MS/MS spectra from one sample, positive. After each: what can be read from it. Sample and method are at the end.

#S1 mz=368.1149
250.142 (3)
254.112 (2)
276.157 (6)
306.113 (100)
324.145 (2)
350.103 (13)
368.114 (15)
No annotation. Eluted at 15.6 min.

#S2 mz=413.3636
71.086 (21) <C5H11+>
81.070 (39) <C6H9+>
83.086 (53) <C6H11+>
85.101 (26) <C6H13+>
93.070 (16) <C7H9+>
95.086 (38) <C7H11+>
97.065 (19) <C6H9O+>
97.102 (30) <C7H13+>
107.086 (16) <C8H11+>
109.101 (35) <C8H13+>
121.102 (23)
125.096 (14) <C8H13O+>
135.117 (20) <C10H15+>
139.112 (15) <C9H15O+>
149.133 (14) <C11H17+>
321.316 (17) <C22H41O+ loss of C3H8O3>
395.354 (29) <C25H47O3+ loss of H2O>
413.370 (100)
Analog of MG 18:1; mass difference +56.0626, +C4H8. Formula C25H48O4, [M+H]+. Likely change: C4H8 more (longer chain). Treat the relationship as a lead only. Eluted at 14.2 min.

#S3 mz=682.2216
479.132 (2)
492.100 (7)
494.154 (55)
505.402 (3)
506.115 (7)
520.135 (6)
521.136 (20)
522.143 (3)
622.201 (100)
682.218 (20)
Unassigned. Eluted at 15.5 min.

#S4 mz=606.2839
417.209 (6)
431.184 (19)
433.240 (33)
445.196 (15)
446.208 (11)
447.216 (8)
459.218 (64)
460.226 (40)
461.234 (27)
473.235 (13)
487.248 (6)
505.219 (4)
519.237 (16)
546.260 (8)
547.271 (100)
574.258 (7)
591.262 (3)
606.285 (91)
Not annotated. Eluted at 15.0 min.

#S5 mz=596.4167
79.055 (25) <C6H7+>
81.070 (33) <C6H9+>
83.086 (99) <C6H11+>
93.070 (37) <C7H9+>
95.086 (29) <C7H11+>
105.070 (23) <C8H9+>
107.086 (34) <C8H11+>
109.101 (29) <C8H13+>
119.086 (26) <C9H11+>
135.117 (22) <C10H15+>
141.055 (87) <C7H9O3+>
163.112 (23) <C11H15O+>
165.092 (23) <C10H13O2+>
180.115 (21) <C11H16O2+•>
181.122 (45) <C11H17O2+>
223.134 (100) <C13H19O3+>
329.154 (23)
447.349 (31) <C28H47O4+>
C33H58NO8+; most likely C33H54O8 as [M+NH4]+. No structure assigned. Eluted at 14.2 min.

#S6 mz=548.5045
79.055 (16) <C6H7+>
81.070 (17) <C6H9+>
83.086 (11) <C6H11+>
91.054 (13) <C7H7+>
93.070 (15) <C7H9+>
95.086 (16) <C7H11+>
96.081 (13) <C6H10N+>
97.101 (8) <C7H13+>
105.070 (17) <C8H9+>
107.086 (10) <C8H11+>
108.081 (12) <C7H10N+>
119.086 (12) <C9H11+>
121.101 (9)
133.101 (17)
147.117 (12) <C11H15+>
259.243 (20) <C19H31+>
272.259 (15) <C16H34NO2+>
276.269 (100) <C19H34N+>
Ion formula C35H66NO3+; adduct and structure open. Eluted at 14.2 min.

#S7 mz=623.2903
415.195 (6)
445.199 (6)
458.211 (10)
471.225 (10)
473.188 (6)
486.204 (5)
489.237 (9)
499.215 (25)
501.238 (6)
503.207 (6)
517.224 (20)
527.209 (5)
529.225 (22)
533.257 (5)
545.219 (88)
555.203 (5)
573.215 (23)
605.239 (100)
Not annotated. Eluted at 14.3 min.

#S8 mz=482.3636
70.066 (5) <C4H8N+>
79.055 (2)
93.070 (4) <C7H9+>
97.065 (19) <C6H9O+>
98.097 (9) <C6H12N+>
106.065 (5) <C7H8N+>
108.081 (4)
122.060 (8) <C7H8NO+>
124.076 (30) <C7H10NO+>
134.096 (2)
136.076 (75) <C8H10NO+>
148.113 (7) <C10H14N+>
176.143 (9) <C12H18N+>
180.102 (4)
194.154 (6) <C12H20NO+>
204.139 (12) <C13H18NO+>
222.149 (100) <C13H20NO2+>
482.361 (21) <C31H48NO3+ precursor>
Tentative composition C31H48NO3+. This ion alone may not settle the call. Eluted at 14.5 min.

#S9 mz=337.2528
81.070 (66) <C6H9+>
93.070 (40) <C7H9+>
95.086 (100) <C7H11+>
105.070 (60) <C8H9+>
107.086 (52) <C8H11+>
109.101 (44) <C8H13+>
119.086 (84) <C9H11+>
121.101 (95)
123.117 (53) <C9H15+>
131.086 (66) <C10H11+>
133.101 (49)
135.081 (42) <C9H11O+>
143.086 (50) <C11H11+>
145.101 (73) <C11H13+>
157.101 (64) <C12H13+>
159.117 (40) <C12H15+>
197.133 (57) <C15H17+>
337.252 (78) <C24H33O+ precursor>
Tentative composition C24H33O+. Eluted at 14.6 min.

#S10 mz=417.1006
83.086 (2) <C6H11+>
95.085 (1)
116.986 (2)
153.053 (3)
197.042 (19)
225.037 (2)
237.029 (1)
243.048 (32) <C12H5F2N4+>
299.054 (1)
355.103 (6) <C12H16ClN8O3+ loss of C2F2>
371.095 (1)
373.112 (1)
381.097 (1)
387.763 (2)
396.769 (8)
397.272 (2)
399.090 (8) <C14H14ClF2N8O2+ loss of H2O>
417.101 (100) <C14H16ClF2N8O3+ precursor>
Level 4: C14H15ClF2N8O3 | [M+H]+. Eluted at 15.6 min.

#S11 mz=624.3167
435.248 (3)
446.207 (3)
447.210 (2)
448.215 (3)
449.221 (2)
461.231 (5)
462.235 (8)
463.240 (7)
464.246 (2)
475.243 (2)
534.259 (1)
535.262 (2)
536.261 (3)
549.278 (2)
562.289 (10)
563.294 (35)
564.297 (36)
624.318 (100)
No annotation. Eluted at 15.4 min.

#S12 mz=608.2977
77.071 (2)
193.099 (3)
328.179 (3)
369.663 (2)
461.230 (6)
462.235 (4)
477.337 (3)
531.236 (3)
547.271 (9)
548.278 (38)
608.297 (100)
Not annotated. Eluted at 15.3 min.

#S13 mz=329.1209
81.070 (1)
83.086 (1)
84.045 (2)
107.085 (2)
121.101 (2)
137.060 (2)
153.018 (1)
181.120 (12) <C9H18NaO2+>
186.992 (4)
197.115 (50) <C9H18NaO3+>
205.003 (5)
225.110 (13) <C10H18NaO4+>
230.982 (5)
243.121 (19) <C10H20NaO5+ loss of C3H2O3>
248.992 (7)
285.131 (11) <C12H22NaO6+ loss of CO2>
312.072 (4)
329.121 (100) <C13H22NaO8+ precursor>
C13H22NaO8+; most likely C13H22O8 as [M+Na]+. No structure assigned. Eluted at 15.6 min.

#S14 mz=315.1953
79.054 (4) <C6H7+>
81.070 (4) <C6H9+>
95.049 (11) <C6H7O+>
105.070 (9) <C8H9+>
107.085 (11) <C8H11+>
109.065 (4) <C7H9O+>
121.065 (3) <C8H9O+>
121.101 (3)
135.081 (28) <C9H11O+>
157.102 (4) <C12H13+>
159.081 (9) <C11H11O+>
159.117 (10) <C12H15+>
171.118 (5) <C13H15+>
173.132 (3) <C13H17+>
177.092 (17) <C11H13O2+>
259.133 (13) <C16H19O3+ loss of C4H8>
297.185 (5) <C20H25O2+ loss of H2O>
315.196 (100) <C20H27O3+ precursor>
Ion formula C20H27O3+; adduct and structure open. Eluted at 14.8 min.

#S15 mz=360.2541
79.055 (10) <C6H7+>
81.070 (14) <C6H9+>
83.049 (24) <C5H7O+>
91.054 (3) <C7H7+>
93.070 (5) <C7H9+>
107.049 (3) <C7H7O+>
107.086 (4) <C8H11+>
108.081 (11) <C7H10N+>
109.065 (12) <C7H9O+>
134.097 (5) <C9H12N+>
135.081 (3) <C9H11O+>
150.092 (13) <C9H12NO+>
176.107 (19) <C11H14NO+>
232.170 (5) <C15H22NO+>
272.201 (5) <C18H26NO+ loss of C4H8O2>
314.211 (26) <C20H28NO2+ loss of C2H6O>
318.243 (7) <C20H32NO2+ loss of C2H2O>
360.254 (100) <C22H34NO3+ precursor>
Tentative composition C22H34NO3+. Eluted at 14.2 min.

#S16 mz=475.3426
79.055 (46) <C6H7+>
81.070 (50) <C6H9+>
91.054 (50) <C7H7+>
93.070 (45) <C7H9+>
95.086 (41) <C7H11+>
105.070 (46) <C8H9+>
107.086 (32) <C8H11+>
117.070 (39) <C9H9+>
119.086 (33) <C9H11+>
129.070 (40) <C10H9+>
131.086 (85) <C10H11+>
143.086 (64) <C11H11+>
145.101 (56) <C11H13+>
155.086 (32) <C12H11+>
157.102 (38) <C12H13+>
365.249 (56)
383.259 (82)
429.301 (100) <C27H41O4+ loss of C2H6O>
Tentative composition C29H47O5+. Eluted at 14.3 min.

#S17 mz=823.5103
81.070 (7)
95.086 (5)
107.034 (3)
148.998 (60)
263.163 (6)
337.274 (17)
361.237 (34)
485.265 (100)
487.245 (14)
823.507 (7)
No confident match or formula. Eluted at 14.8 min.

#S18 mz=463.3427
79.055 (33) <C6H7+>
81.070 (55) <C6H9+>
91.054 (47) <C7H7+>
93.070 (41) <C7H9+>
95.086 (40) <C7H11+>
105.070 (66) <C8H9+>
107.086 (24) <C8H11+>
117.070 (28) <C9H9+>
119.086 (55) <C9H11+>
131.086 (64) <C10H11+>
133.101 (32)
143.086 (27) <C11H11+>
145.102 (54) <C11H13+>
157.102 (26) <C12H13+>
159.117 (29) <C12H15+>
353.248 (62)
371.259 (55)
417.301 (100) <C26H41O4+ loss of C2H6O>
Tentative composition C28H47O5+. Eluted at 14.3 min.

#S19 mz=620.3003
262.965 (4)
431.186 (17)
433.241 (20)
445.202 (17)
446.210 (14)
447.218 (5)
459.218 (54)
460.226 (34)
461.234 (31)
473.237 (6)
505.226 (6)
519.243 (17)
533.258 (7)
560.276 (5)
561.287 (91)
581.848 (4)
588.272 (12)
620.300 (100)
Unassigned. Eluted at 15.2 min.

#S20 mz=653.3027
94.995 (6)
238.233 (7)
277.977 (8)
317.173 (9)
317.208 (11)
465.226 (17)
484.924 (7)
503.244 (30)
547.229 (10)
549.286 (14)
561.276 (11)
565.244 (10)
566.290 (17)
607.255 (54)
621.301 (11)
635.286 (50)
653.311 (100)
No annotation. Eluted at 15.3 min.

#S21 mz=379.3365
81.070 (48) <C6H9+>
83.086 (4) <C6H11+>
93.070 (4) <C7H9+>
95.086 (8) <C7H11+>
97.101 (5) <C7H13+>
109.101 (4) <C8H13+>
145.101 (9) <C11H13+>
157.102 (40) <C12H13+>
171.117 (8) <C13H15+>
183.117 (17) <C14H15+>
197.132 (15) <C15H17+>
199.149 (8) <C15H19+>
211.148 (15) <C16H19+>
213.164 (4) <C16H21+>
225.164 (5) <C17H21+>
239.181 (5) <C18H23+>
253.195 (4) <C19H25+>
379.337 (100) <C28H43+ precursor>
Ion formula C28H43+; adduct and structure open. Likely class: Steroids and steroid derivatives. Eluted at 14.6 min.

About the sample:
Study organism: Solanum lycopersicum
MS platform: Q Exactive
Material: soil
Method: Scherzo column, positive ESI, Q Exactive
Extract: methanol-water (1:1)
Project: Tomato Endophyte Positive Mode
